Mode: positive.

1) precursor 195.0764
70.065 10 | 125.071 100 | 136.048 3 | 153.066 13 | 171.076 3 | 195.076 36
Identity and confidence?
The ion is C9H11N2O3+. Retention time: 4.2 min.
Peaks: 70.065 C4H8N+ | 125.071 C6H9N2O+ loss of C3H2O2 | 153.066 C7H9N2O2+ loss of C2H2O | 195.076 precursor

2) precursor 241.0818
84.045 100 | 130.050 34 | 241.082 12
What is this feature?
The ion is C10H13N2O5+. Class: Carboxylic acids and derivatives. Retention time: 4.5 min.
Peaks: 84.045 C4H6NO+ | 130.050 C5H8NO3+ | 241.082 precursor

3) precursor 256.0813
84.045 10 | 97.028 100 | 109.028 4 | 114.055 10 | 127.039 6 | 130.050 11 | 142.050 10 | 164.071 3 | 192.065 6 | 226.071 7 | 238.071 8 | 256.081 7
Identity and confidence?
The ion is C11H14NO6+. Class: Carboxylic acids and derivatives. Retention time: 3.0 min.
Peaks: 84.045 C4H6NO+ | 97.028 C5H5O2+ | 109.028 C6H5O2+ | 114.055 C5H8NO2+ | 127.039 C6H7O3+ | 130.050 C5H8NO3+ | 142.050 C6H8NO3+ | 192.065 C10H10NO3+ loss of CH2O2 + H2O | 226.071 C10H12NO5+ loss of CH2O | 238.071 C11H12NO5+ loss of H2O | 256.081 precursor

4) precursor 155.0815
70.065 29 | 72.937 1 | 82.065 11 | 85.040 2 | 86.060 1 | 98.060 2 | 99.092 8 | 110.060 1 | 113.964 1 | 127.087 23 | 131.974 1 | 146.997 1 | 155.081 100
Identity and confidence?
[M+H]+ of C7H10N2O2: Cyclo-prolylglycine, O=C1NCC(=O)N2CCCC12, or an isomer much like it. Class: Carboxylic acids and derivatives. Retention time: 2.6 min.
Peaks: 70.065 C4H8N+ loss of C3H3NO2 | 82.065 C5H8N+ loss of C2H3NO2 | 85.040 C3H5N2O+ loss of C4H6O | 86.060 C4H8NO+ loss of C3H3NO | 98.060 C5H8NO+ loss of C2H3NO | 99.092 C5H11N2+ loss of C2O2 | 127.087 C6H11N2O+ loss of CO | 155.081 precursor
Possible structures for C7H10N2O2 [M+H]+ (probability): Cyclo-prolylglycine, O=C1NCC(=O)N2CCCC12 (91%) | not listed (9%)

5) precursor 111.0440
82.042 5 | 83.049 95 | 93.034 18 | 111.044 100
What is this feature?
The ion is C6H7O2+. Retention time: 3.6 min.
Peaks: 83.049 C5H7O+ loss of CO | 93.034 C6H5O+ loss of H2O | 111.044 precursor

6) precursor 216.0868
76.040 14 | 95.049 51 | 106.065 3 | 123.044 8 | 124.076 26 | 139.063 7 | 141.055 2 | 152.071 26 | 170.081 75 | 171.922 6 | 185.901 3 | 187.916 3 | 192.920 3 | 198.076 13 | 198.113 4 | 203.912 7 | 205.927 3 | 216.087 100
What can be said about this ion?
Likely formula C9H13NO5 ([M+H]+, ion C9H14NO5+). Class: Carboxylic acids and derivatives. Retention time: 4.1 min.
Peaks: 76.040 C2H6NO2+ | 95.049 C6H7O+ | 106.065 C7H8N+ | 123.044 C7H7O2+ loss of C2H7NO3 | 124.076 C7H10NO+ loss of C2H4O4 | 152.071 C8H10NO2+ loss of CH2O2 + H2O | 170.081 C8H12NO3+ loss of CH2O2 | 198.076 C9H12NO4+ loss of H2O | 216.087 precursor

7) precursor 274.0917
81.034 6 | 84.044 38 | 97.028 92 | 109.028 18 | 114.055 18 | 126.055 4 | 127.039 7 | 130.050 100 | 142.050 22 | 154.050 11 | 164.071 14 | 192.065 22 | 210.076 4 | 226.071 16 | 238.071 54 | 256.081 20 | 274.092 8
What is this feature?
The ion is C11H16NO7+. Class: Carboxylic acids and derivatives. Retention time: 3.3 min.
Peaks: 81.034 C5H5O+ | 84.044 C4H6NO+ | 97.028 C5H5O2+ | 109.028 C6H5O2+ | 114.055 C5H8NO2+ | 127.039 C6H7O3+ | 130.050 C5H8NO3+ | 142.050 C6H8NO3+ | 154.050 C7H8NO3+ | 164.071 C9H10NO2+ | 192.065 C10H10NO3+ loss of CH6O4 | 226.071 C10H12NO5+ loss of CH4O2 | 238.071 C11H12NO5+ loss of 2 H2O | 256.081 C11H14NO6+ loss of H2O | 274.092 precursor
Possible structures for C11H17NO8 [M+H-H2O]+ (probability): N-Fructosyl pyroglutamate, O=C(O)C1CCC(=O)N1CC1(O)OC(CO)C(O)C1O (12%) | O=C(O)C1CCC(=O)N1CC1(O)OCC(O)C(O)C1O (7%) | O=C(CN1C(=O)CCC1C(=O)O)C(O)C(O)C(O)CO (4%) | not listed (77%)

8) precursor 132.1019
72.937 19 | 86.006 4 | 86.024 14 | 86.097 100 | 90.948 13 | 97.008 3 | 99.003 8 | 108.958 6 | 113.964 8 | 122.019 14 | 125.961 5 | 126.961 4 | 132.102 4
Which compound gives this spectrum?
Likely formula C6H13NO2 ([M+H]+, ion C6H14NO2+). Class: Carboxylic acids and derivatives. Retention time: 4.0 min.
Peaks: 86.097 C5H12N+ loss of CH2O2 | 132.102 precursor
Possible structures for C6H13NO2 [M+H]+ (probability): Isoleucine, CCC(C)C(N)C(=O)O (30%) | Leucine, CC(C)CC(N)C(=O)O (6%) | not listed (64%)

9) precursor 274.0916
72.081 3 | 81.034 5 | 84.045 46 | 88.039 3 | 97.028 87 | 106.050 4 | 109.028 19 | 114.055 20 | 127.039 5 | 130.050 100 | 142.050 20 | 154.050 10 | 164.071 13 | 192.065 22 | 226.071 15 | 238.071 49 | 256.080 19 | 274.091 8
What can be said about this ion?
The ion is C11H16NO7+. Class: Carboxylic acids and derivatives. Retention time: 2.9 min.
Peaks: 81.034 C5H5O+ | 84.045 C4H6NO+ | 97.028 C5H5O2+ | 106.050 C3H8NO3+ | 109.028 C6H5O2+ | 114.055 C5H8NO2+ | 127.039 C6H7O3+ | 130.050 C5H8NO3+ | 142.050 C6H8NO3+ | 154.050 C7H8NO3+ | 164.071 C9H10NO2+ | 192.065 C10H10NO3+ loss of CH6O4 | 226.071 C10H12NO5+ loss of CH4O2 | 238.071 C11H12NO5+ loss of 2 H2O | 274.091 precursor
Possible structures for C11H17NO8 [M+H-H2O]+ (probability): N-Fructosyl pyroglutamate, O=C(O)C1CCC(=O)N1CC1(O)OC(CO)C(O)C1O (12%) | O=C(O)C1CCC(=O)N1CC1(O)OCC(O)C(O)C1O (7%) | O=C(CN1C(=O)CCC1C(=O)O)C(O)C(O)C(O)CO (4%) | not listed (77%)

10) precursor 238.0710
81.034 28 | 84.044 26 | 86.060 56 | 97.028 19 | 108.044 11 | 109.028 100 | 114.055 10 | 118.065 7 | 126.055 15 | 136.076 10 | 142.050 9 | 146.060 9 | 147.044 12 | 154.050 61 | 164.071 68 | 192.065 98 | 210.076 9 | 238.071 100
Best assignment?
Likely formula C11H11NO5 ([M+H]+, ion C11H12NO5+). Class: Carboxylic acids and derivatives. Retention time: 3.0 min.
Peaks: 81.034 C5H5O+ | 84.044 C4H6NO+ | 86.060 C4H8NO+ | 97.028 C5H5O2+ | 108.044 C6H6NO+ | 109.028 C6H5O2+ | 114.055 C5H8NO2+ | 118.065 C8H8N+ | 126.055 C6H8NO2+ | 136.076 C8H10NO+ | 142.050 C6H8NO3+ loss of C5H4O2 | 146.060 C9H8NO+ loss of C2H4O4 | 147.044 C9H7O2+ loss of C2H5NO3 | 154.050 C7H8NO3+ loss of C4H4O2 | 164.071 C9H10NO2+ loss of C2H2O3 | 192.065 C10H10NO3+ loss of CH2O2 | 210.076 C10H12NO4+ loss of CO | 238.071 precursor
Possible structures for C11H11NO5 [M+H]+ (probability): O=C(CN1C(=O)CCC1C(=O)O)c1ccco1 (38%) | not listed (62%)

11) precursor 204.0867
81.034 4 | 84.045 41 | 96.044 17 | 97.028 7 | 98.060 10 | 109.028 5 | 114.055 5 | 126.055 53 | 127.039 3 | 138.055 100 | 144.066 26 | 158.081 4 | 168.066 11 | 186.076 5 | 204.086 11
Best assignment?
C8H15NO6, seen as [M+H-H2O]+. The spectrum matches N-acetylglucosamine, CC(=O)NC1C(O)OC(CO)C(O)C1O (MSI level 2). The spectrum does not separate it from N-Acetyl-D-Mannosamine (CC(O)=NC(C=O)C(O)C(O)C(O)CO). Compound class: Organooxygen compounds. Retention time: 2.6 min.
Peaks: 81.034 C5H5O+ | 84.045 C4H6NO+ | 96.044 C5H6NO+ | 97.028 C5H5O2+ | 98.060 C5H8NO+ | 109.028 C6H5O2+ loss of C2H9NO3 | 114.055 C5H8NO2+ loss of C3H6O3 | 126.055 C6H8NO2+ loss of C2H6O3 | 127.039 C6H7O3+ loss of C2H7NO2 | 138.055 C7H8NO2+ loss of CH6O3 | 144.066 C6H10NO3+ loss of C2H4O2 | 168.066 C8H10NO3+ loss of 2 H2O | 186.076 C8H12NO4+ loss of H2O | 204.086 precursor

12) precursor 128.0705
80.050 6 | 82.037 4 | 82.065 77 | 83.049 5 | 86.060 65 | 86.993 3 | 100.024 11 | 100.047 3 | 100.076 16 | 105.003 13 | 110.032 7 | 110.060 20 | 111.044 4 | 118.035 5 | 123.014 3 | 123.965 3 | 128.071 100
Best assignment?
The ion is C6H10NO2+. Retention time: 2.8 min.
Peaks: 80.050 C5H6N+ loss of CH4O2 | 82.065 C5H8N+ loss of CH2O2 | 83.049 C5H7O+ loss of CH3NO | 86.060 C4H8NO+ loss of C2H2O | 100.076 C5H10NO+ loss of CO | 110.060 C6H8NO+ loss of H2O | 111.044 C6H7O2+ loss of NH3 | 128.071 precursor

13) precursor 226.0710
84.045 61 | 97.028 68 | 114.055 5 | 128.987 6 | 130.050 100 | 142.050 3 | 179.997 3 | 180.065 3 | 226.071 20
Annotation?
The ion is C10H12NO5+. Class: Carboxylic acids and derivatives. Retention time: 3.1 min.
Peaks: 84.045 C4H6NO+ | 97.028 C5H5O2+ | 114.055 C5H8NO2+ | 130.050 C5H8NO3+ loss of C5H4O2 | 226.071 precursor

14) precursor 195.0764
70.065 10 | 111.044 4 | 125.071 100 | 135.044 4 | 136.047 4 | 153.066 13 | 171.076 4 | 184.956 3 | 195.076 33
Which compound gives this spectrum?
The ion is C9H11N2O3+. Retention time: 2.7 min.
Peaks: 70.065 C4H8N+ | 125.071 C6H9N2O+ loss of C3H2O2 | 135.044 C8H7O2+ loss of CH4N2O | 153.066 C7H9N2O2+ loss of C2H2O | 195.076 precursor

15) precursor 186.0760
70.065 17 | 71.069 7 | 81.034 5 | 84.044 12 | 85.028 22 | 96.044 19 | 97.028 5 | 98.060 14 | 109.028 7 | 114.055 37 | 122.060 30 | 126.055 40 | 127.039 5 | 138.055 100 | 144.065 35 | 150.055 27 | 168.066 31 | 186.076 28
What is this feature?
The ion is C8H12NO4+. Retention time: 2.5 min.
Peaks: 70.065 C4H8N+ | 81.034 C5H5O+ | 84.044 C4H6NO+ | 85.028 C4H5O2+ | 96.044 C5H6NO+ loss of C3H6O3 | 97.028 C5H5O2+ loss of C3H7NO2 | 98.060 C5H8NO+ loss of C3H4O3 | 109.028 C6H5O2+ loss of C2H7NO2 | 114.055 C5H8NO2+ loss of C3H4O2 | 122.060 C7H8NO+ loss of CH2O2 + H2O | 126.055 C6H8NO2+ loss of C2H4O2 | 127.039 C6H7O3+ loss of C2H5NO | 138.055 C7H8NO2+ loss of CH4O2 | 144.065 C6H10NO3+ loss of C2H2O | 150.055 C8H8NO2+ loss of 2 H2O | 168.066 C8H10NO3+ loss of H2O | 186.076 precursor

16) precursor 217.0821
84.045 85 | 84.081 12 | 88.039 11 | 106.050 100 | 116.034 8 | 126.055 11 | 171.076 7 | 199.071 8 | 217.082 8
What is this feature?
Likely formula C8H12N2O5 ([M+H]+, ion C8H13N2O5+). Class: Carboxylic acids and derivatives. Retention time: 2.7 min.
Peaks: 84.045 C4H6NO+ | 84.081 C5H10N+ | 88.039 C3H6NO2+ | 106.050 C3H8NO3+ | 116.034 C4H6NO3+ | 126.055 C6H8NO2+ loss of C2H5NO3 | 171.076 C7H11N2O3+ loss of CH2O2 | 199.071 C8H11N2O4+ loss of H2O | 217.082 precursor
Possible structures (probability): O=C1CCC(C(=O)NC(CO)C(=O)O)N1 as [M+H]+ (43%) | H-glu-ser-oh, NC(CCC(=O)O)C(=O)NC(CO)C(=O)O as [M+H-H2O]+ (7%) | not listed (50%)

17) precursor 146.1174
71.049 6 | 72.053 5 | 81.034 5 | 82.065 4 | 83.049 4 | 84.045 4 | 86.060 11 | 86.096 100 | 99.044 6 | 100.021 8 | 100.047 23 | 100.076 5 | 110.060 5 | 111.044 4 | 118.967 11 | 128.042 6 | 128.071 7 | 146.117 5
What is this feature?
The ion is C7H16NO2+. Retention time: 4.6 min.
Peaks: 71.049 C4H7O+ loss of C3H9NO | 83.049 C5H7O+ loss of C2H9NO | 86.060 C4H8NO+ loss of C3H8O | 86.096 C5H12N+ loss of C2H4O2 | 100.076 C5H10NO+ loss of C2H6O | 146.117 precursor

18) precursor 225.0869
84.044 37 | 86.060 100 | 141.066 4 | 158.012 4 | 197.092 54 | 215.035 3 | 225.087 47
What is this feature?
The ion is C10H13N2O4+. Class: Carboxylic acids and derivatives. Retention time: 2.7 min.
Peaks: 84.044 C4H6NO+ | 86.060 C4H8NO+ | 141.066 C6H9N2O2+ loss of C4H4O2 | 197.092 C9H13N2O3+ loss of CO | 225.087 precursor
Possible structures (probability): O=C(O)CCC1NC(=O)C2CC(O)CN2C1=O as [M+H-H2O]+ (in silico) (18%) | O=C1CC2C(=O)N3CC(O)CC3C(=O)N2C1 as [M+H]+ (5%) | not listed (77%)

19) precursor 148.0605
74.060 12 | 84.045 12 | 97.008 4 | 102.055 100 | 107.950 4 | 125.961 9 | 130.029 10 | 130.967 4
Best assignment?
Likely formula C5H9NO4 ([M+H]+, ion C5H10NO4+). Class: Carboxylic acids and derivatives. Retention time: 2.8 min.
Peaks: 74.060 C3H8NO+ loss of C2H2O3 | 84.045 C4H6NO+ loss of CH2O2 + H2O | 102.055 C4H8NO2+ loss of CH2O2
Possible structures for C5H9NO4 [M+H]+ (probability): glutamic acid, NC(CCC(=O)O)C(=O)O (7%) | threo-beta-Methylaspartic acid, CC(C(=O)O)C(N)C(=O)O (6%) | not listed (87%)

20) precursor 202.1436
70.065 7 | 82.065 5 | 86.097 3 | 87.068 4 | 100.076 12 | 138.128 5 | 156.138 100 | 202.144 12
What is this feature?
Likely formula C10H19NO3 ([M+H]+, ion C10H20NO3+). Class: Carboxylic acids and derivatives. Retention time: 4.2 min.
Peaks: 70.065 C4H8N+ | 82.065 C5H8N+ | 100.076 C5H10NO+ | 138.128 C9H16N+ loss of CH2O2 + H2O | 156.138 C9H18NO+ loss of CH2O2 | 202.144 precursor
Possible structures for C10H19NO3 [M+H]+ (probability): CC(=O)C(C)NC(CC(C)C)C(=O)O (in silico) (8%) | CCC(C)C(NC(C)C(C)=O)C(=O)O (in silico) (7%) | not listed (85%)

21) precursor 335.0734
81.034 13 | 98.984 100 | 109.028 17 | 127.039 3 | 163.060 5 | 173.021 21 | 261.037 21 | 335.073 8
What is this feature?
Likely formula C9H19O11P ([M+H]+, ion C9H20O11P+). Class: Glycerophospholipids. Retention time: 4.1 min.
Peaks: 81.034 C5H5O+ | 98.984 H4O4P+ | 109.028 C6H5O2+ | 163.060 C6H11O5+ | 173.021 C3H10O6P+ | 261.037 C6H14O9P+ loss of C3H6O2 | 335.073 precursor
Possible structures for C9H19O11P [M+H]+ (probability): Glycerylphosphoinositol, O=P(O)(OCC(O)CO)OC1C(O)C(O)C(O)C(O)C1O (39%) | O=P(O)(OCC(O)CO)OC1OC(CO)C(O)C(O)C1O (4%) | O=P(O)(OC(CO)CO)OC1C(O)C(O)C(O)C(O)C1O (in silico) (3%) | not listed (54%)

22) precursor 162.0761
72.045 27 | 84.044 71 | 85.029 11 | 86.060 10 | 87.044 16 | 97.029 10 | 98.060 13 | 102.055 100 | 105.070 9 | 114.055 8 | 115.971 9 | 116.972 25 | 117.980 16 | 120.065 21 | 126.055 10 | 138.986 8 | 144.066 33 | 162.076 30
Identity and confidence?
The ion is C6H12NO4+. Retention time: 4.3 min.
Peaks: 72.045 C3H6NO+ loss of C3H6O3 | 84.044 C4H6NO+ loss of C2H6O3 | 85.029 C4H5O2+ loss of C2H7NO2 | 86.060 C4H8NO+ loss of C2H4O3 | 87.044 C4H7O2+ loss of C2H5NO2 | 97.029 C5H5O2+ loss of CH7NO2 | 98.060 C5H8NO+ loss of CH2O2 + H2O | 102.055 C4H8NO2+ loss of C2H4O2 | 114.055 C5H8NO2+ loss of CH4O2 | 120.065 C4H10NO3+ loss of C2H2O | 126.055 C6H8NO2+ loss of 2 H2O | 144.066 C6H10NO3+ loss of H2O | 162.076 precursor

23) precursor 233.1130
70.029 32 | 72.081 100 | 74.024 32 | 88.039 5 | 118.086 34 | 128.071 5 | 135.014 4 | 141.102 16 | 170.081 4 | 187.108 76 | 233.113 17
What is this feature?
Likely formula C9H16N2O5 ([M+H]+, ion C9H17N2O5+). Retention time: 2.9 min.
Peaks: 70.029 C3H4NO+ | 72.081 C4H10N+ | 74.024 C2H4NO2+ | 88.039 C3H6NO2+ | 118.086 C5H12NO2+ | 128.071 C6H10NO2+ | 141.102 C7H13N2O+ loss of C2H4O4 | 187.108 C8H15N2O3+ loss of CH2O2 | 233.113 precursor
Possible structures for C9H16N2O5 [M+H]+ (probability): CC(C)C(NC(=O)CC(N)C(=O)O)C(=O)O (46%) | Aspartyl-Valine, CC(C)C(NC(=O)C(N)CC(=O)O)C(=O)O (17%) | not listed (37%)

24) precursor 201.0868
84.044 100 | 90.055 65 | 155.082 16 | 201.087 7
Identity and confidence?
The ion is C8H13N2O4+. Class: Carboxylic acids and derivatives. Retention time: 3.4 min.
Peaks: 84.044 C4H6NO+ | 90.055 C3H8NO2+ | 155.082 C7H11N2O2+ loss of CH2O2 | 201.087 precursor

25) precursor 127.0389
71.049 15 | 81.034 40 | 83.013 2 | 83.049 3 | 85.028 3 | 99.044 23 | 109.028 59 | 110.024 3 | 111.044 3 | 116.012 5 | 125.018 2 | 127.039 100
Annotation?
Level 3: related to the [M+H]+ ion of a known compound, Cc1cc(O)c(C)o1, with +O -H2 (+13.9793 Da). Formula C6H6O3, [M+H]+. Suggests CH2 oxidized to a carbonyl. The scaffold is a hypothesis. Retention time: 4.5 min.
Peaks: 71.049 C4H7O+ loss of C2O2 | 81.034 C5H5O+ loss of CH2O2 | 83.013 C4H3O2+ loss of C2H4O | 85.028 C4H5O2+ loss of C2H2O | 99.044 C5H7O2+ loss of CO | 109.028 C6H5O2+ loss of H2O | 127.039 precursor

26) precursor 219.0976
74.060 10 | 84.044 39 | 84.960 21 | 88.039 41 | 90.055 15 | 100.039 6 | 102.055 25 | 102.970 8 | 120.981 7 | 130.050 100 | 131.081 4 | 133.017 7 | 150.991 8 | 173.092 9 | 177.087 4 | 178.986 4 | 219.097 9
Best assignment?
Likely formula C8H14N2O5 ([M+H]+, ion C8H15N2O5+). Class: Carboxylic acids and derivatives. Retention time: 2.9 min.
Peaks: 74.060 C3H8NO+ | 84.044 C4H6NO+ | 88.039 C3H6NO2+ | 90.055 C3H8NO2+ | 100.039 C4H6NO2+ | 102.055 C4H8NO2+ | 130.050 C5H8NO3+ loss of C3H7NO2 | 131.081 C5H11N2O2+ loss of C3H4O3 | 173.092 C7H13N2O3+ loss of CH2O2 | 177.087 C6H13N2O4+ loss of C2H2O | 219.097 precursor
Possible structures for C8H14N2O5 [M+H]+ (probability): CC(=O)NC(CNC(C)C(=O)O)C(=O)O (in silico) (8%) | Alanine glutamate, CC(N)C(=O)NC(CCC(=O)O)C(=O)O (6%) | CC(=O)NC(COC(=O)C(C)N)C(=O)O (in silico) (4%) | not listed (82%)

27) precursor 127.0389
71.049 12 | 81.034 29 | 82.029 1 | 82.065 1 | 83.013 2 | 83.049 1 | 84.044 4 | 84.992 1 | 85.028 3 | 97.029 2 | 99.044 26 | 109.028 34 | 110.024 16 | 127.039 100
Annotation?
The ion is C6H7O3+. Retention time: 3.0 min.
Peaks: 71.049 C4H7O+ loss of C2O2 | 81.034 C5H5O+ loss of CH2O2 | 83.013 C4H3O2+ loss of C2H4O | 83.049 C5H7O+ loss of CO2 | 85.028 C4H5O2+ loss of C2H2O | 97.029 C5H5O2+ loss of CH2O | 99.044 C5H7O2+ loss of CO | 109.028 C6H5O2+ loss of H2O | 127.039 precursor

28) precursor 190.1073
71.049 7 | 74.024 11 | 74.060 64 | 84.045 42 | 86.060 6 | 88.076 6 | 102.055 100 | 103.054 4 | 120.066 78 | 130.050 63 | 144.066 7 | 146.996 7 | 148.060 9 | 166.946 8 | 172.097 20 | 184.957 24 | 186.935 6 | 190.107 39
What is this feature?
The ion is C8H16NO4+. Class: Carboxylic acids and derivatives. Retention time: 3.5 min.
Peaks: 71.049 C4H7O+ | 74.024 C2H4NO2+ | 74.060 C3H8NO+ | 84.045 C4H6NO+ | 86.060 C4H8NO+ | 88.076 C4H10NO+ | 102.055 C4H8NO2+ loss of C4H8O2 | 120.066 C4H10NO3+ loss of C4H6O | 130.050 C5H8NO3+ loss of C3H8O | 144.066 C6H10NO3+ loss of C2H6O | 148.060 C5H10NO4+ loss of C3H6 | 172.097 C8H14NO3+ loss of H2O | 190.107 precursor

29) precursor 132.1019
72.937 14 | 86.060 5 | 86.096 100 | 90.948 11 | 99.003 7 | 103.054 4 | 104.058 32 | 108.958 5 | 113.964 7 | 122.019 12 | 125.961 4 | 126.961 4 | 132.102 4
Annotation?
Likely formula C6H13NO2 ([M+H]+, ion C6H14NO2+). Class: Carboxylic acids and derivatives. Retention time: 3.6 min.
Peaks: 86.060 C4H8NO+ loss of C2H6O | 86.096 C5H12N+ loss of CH2O2 | 132.102 precursor
Possible structures for C6H13NO2 [M+H]+ (probability): Leucine, CC(C)CC(N)C(=O)O (21%) | Isoleucine, CCC(C)C(N)C(=O)O (12%) | Norleucine, CCCCC(N)C(=O)O (5%) | not listed (62%)

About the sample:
Organism: Penicillium
Instrument: Q Exactive
Material: fungal Filtrate
Extract: methanol-water (1:1)
Method: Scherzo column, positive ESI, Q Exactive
Study: Tomato Endophyte Positive Mode
MassIVE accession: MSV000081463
